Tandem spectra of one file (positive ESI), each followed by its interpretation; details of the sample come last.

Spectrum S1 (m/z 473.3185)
- very strong (>60%): 361.192 [C21H30O3P+],473.317 [C29H46O3P+ precursor]
- strong (25-60%): 249.067 [C13H14O3P+],305.130 [C17H22O3P+],417.255 [C25H38O3P+ (C4H8 lost)]
- medium (5-25%): 111.118 [C8H15+],250.071,306.134,362.194,418.256
- weak (<5%): 363.199
Best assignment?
C29H46O3P+; most likely C29H45O3P as [M+H]+. No structure assigned. Estimated probability 0.93. tR 8.2 min.
Ranked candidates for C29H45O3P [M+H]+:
  CC(C)(C)c1ccc(OP(C)(=O)Oc2ccc(C(C)(C)C)cc2C(C)(C)C)c(C(C)(C)C)c1 (25%)
  bis(2,4-ditert-butylphenyl) methyl phosphite, COP(Oc1ccc(C(C)(C)C)cc1C(C)(C)C)Oc1ccc(C(C)(C)C)cc1C(C)(C)C (14%)
  Cc1cc(C(C)(C)C)c(OP(O)Oc2ccc(C(C)(C)C)cc2C(C)(C)C)c(C(C)(C)C)c1 (11%)
  none of these (50%)

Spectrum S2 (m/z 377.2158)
- very strong (>60%): 177.087,207.098
- strong (25-60%): 239.128,269.137 [C12H19N3O4+•],283.150 [C11H19N6O3+ (C3H10O3 lost)],345.186
- medium (5-25%): 163.073 [C6H7N6+],164.074,178.093,192.904,194.084,208.099,224.963,225.106,253.137,282.851,284.152,319.190,345.301,346.200
- weak (<5%): 241.121,372.051
Annotation?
C14H28N6O6, [M+H]+: COCN(CO)c1nc(N(COC)COC)nc(N(COC)COC)n1 or an isomer (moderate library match). tR 3.6 min.

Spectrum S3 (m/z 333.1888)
- very strong (>60%): 225.109 [C10H15N3O3+•]
- strong (25-60%): 163.072,301.161 [C11H21N6O4+ (CH4O lost)]
- medium (5-25%): 195.099 [C6H15N2O5+],226.111,239.125 [C9H15N6O2+ (C3H10O3 lost)],271.151 [C10H19N6O3+ (C2H6O2 lost)],302.165
- weak (<5%): 165.088,177.090,207.098
What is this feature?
C12H25N6O5+; most likely C12H24N6O5 as [M+H]+. No structure assigned. Estimated probability 0.96. tR 3.0 min.
Ranked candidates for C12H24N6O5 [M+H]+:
  COCN(COC)c1nc(NCO)nc(N(COC)COC)n1 (47%)
  COCNc1nc(N(CO)COC)nc(N(COC)COC)n1 (30%)
  none of these (23%)

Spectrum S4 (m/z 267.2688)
- very strong (>60%): 95.085 [C7H11+],109.100 [C8H13+]
- strong (25-60%): 123.115,267.269 [C18H35O+ precursor]
- medium (5-25%): 81.071 [C6H9+],83.084,85.109,87.077,97.102 [C7H13+],99.114,111.117 [C8H15+],113.139,126.126,136.087,139.140,141.130,151.152,202.103,207.200,220.217
- weak (<5%): 249.246
Best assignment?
Ion formula C18H35O+; adduct and structure open. Estimated probability 0.98. tR 8.1 min.

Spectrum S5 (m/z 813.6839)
- very strong (>60%): 184.073 [C5H15NO4P+]
- strong (25-60%): 769.677
- medium (5-25%): 179.001,185.078,354.368,445.231,770.677 [C46H93NO5P+ (HNCO lost)],771.675 [C45H92N2O5P+ (C2H2O lost)],772.679,813.692 [C47H94N2O6P+ precursor]
- weak (<5%): 164.983,186.074,191.033,194.989,196.003,228.993,233.181,243.012,258.009,435.158,810.681,811.665
Which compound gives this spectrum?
Fragments are those of a sphingomyelin. Mass fits SM 42:2;O2, C47H93N2O6P, as [M+H]+. Only the total of carbons and double bonds is known. tR 8.6 min.

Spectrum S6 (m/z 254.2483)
- very strong (>60%): 254.246 [C16H32NO+ precursor]
- medium (5-25%): 219.209 [C16H27+ (H2O + NH3 lost)],237.222 [C16H29O+ (NH3 lost)]
- weak (<5%): 85.102,97.102 [C7H13+],111.083,121.104,125.132 [C9H17+],128.107 [C7H14NO+],139.149 [C10H19+],142.118,142.131,149.132,155.101,155.144,156.131,181.159 [C12H21O+ (C4H11N lost)],198.192,207.216,212.196,215.196,236.209
What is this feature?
Ion formula C16H32NO+; adduct and structure open. Estimated probability 0.97. tR 6.6 min.

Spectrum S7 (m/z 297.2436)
- very strong (>60%): 279.231 [C18H31O2+ (H2O lost)]
- strong (25-60%): 169.120
- medium (5-25%): 95.088,121.946,123.117 [C9H15+],123.146,124.119,130.007,137.134,139.079,153.106,153.131,187.142,233.227 [C17H29+ (CH2O2 + H2O lost)],239.246,243.206,261.217,279.167,280.229,292.023,295.185,297.244 [C18H33O3+ precursor]
Identity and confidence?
Ion formula C18H33O3+; adduct and structure open. Estimated probability 0.99. tR 6.3 min.

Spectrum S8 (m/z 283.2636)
- very strong (>60%): 265.251 [C18H33O+ (H2O lost)]
- strong (25-60%): 149.131 [C11H17+],247.239,283.263 [C18H35O2+ precursor]
- medium (5-25%): 81.073,85.097,95.087,97.099,121.101 [C9H13+],130.097,135.117 [C10H15+],139.101,139.150,155.143 [C10H19O+],167.144 [C11H19O+],171.136,177.166,181.158 [C12H21O+],185.157,223.210,248.247,266.254
Annotation?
Ion formula C18H35O2+; adduct and structure open. Estimated probability 1.00. tR 7.6 min.

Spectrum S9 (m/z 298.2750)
- very strong (>60%): 257.247 [C16H33O2+ (C2H3N lost)],296.293
- strong (25-60%): 239.238 [C16H31O+ (C2H5NO lost)]
- medium (5-25%): 81.070 [C6H9+],84.081 [C5H10N+],95.087,97.102 [C7H13+],113.058,123.115,125.096 [C8H13O+],156.139 [C9H18NO+],170.150,187.173,239.292,240.240,257.281,258.212,258.251,261.250,275.257,279.232,279.272
What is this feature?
Ion formula C18H36NO2+; adduct and structure open. Estimated probability 0.99. tR 7.6 min.

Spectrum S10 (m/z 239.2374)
- very strong (>60%): 85.101 [C6H13+],95.086 [C7H11+],109.101 [C8H13+]
- strong (25-60%): 83.085 [C6H11+],99.117 [C7H15+],123.117 [C9H15+],239.237 [C16H31O+ precursor]
- medium (5-25%): 81.070 [C6H9+],85.065 [C5H9O+],86.106,96.089,97.101 [C7H13+],111.117 [C8H15+],113.133 [C8H17+],137.133 [C10H17+],139.145,151.146,221.226 [C16H29+ (H2O lost)]
- weak (<5%): 82.074,124.118,155.175,165.162
What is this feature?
Ion formula C16H31O+; adduct and structure open. Estimated probability 1.00. tR 7.5 min.

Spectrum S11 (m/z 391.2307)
- very strong (>60%): 283.153 [C13H21N3O4+•]
- strong (25-60%): 177.089 [C7H9N6+],207.099 [C8H11N6O+],208.099,301.178,359.206
- medium (5-25%): 135.117,167.033,178.091,253.132,284.154,319.340,355.213,359.170,359.270,365.193
- weak (<5%): 207.032,374.861
Annotation?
Formula C15H30N6O6, ion [M+H]+. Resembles Hexa(methoxymethyl)melamine (COCN(COC)c1nc(N(COC)COC)nc(N(COC)COC)n1) but not peak for peak; possibly an isomer. tR 9.3 min.

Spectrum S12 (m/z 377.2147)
- very strong (>60%): 177.088 [C7H9N6+],207.098,269.136 [C12H19N3O4+•],283.151 [C11H19N6O3+ (C3H10O3 lost)],345.187
- strong (25-60%): 163.073 [C6H7N6+],239.125 [C8H19N2O6+]
- medium (5-25%): 178.087,193.083,208.102,240.130,270.138,284.151,315.177,346.189,363.199
- weak (<5%): 253.140 [C9H21N2O6+],301.164,316.183,347.192,359.202
Which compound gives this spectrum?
C14H28N6O6, [M+H]+: COCN(CO)c1nc(N(COC)COC)nc(N(COC)COC)n1 or an isomer (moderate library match). tR 3.5 min.

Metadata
Organism: Homo sapiens
Instrument: maXis
Method: C18 reverse phase, ESI positive, maXis
Dentition stage: Mixed
Clinical group: severe dental caries
Material: saliva
Extract: methanol-water (4:1)
Study: Children Saliva
Keywords: Saliva Childhood Caries Health
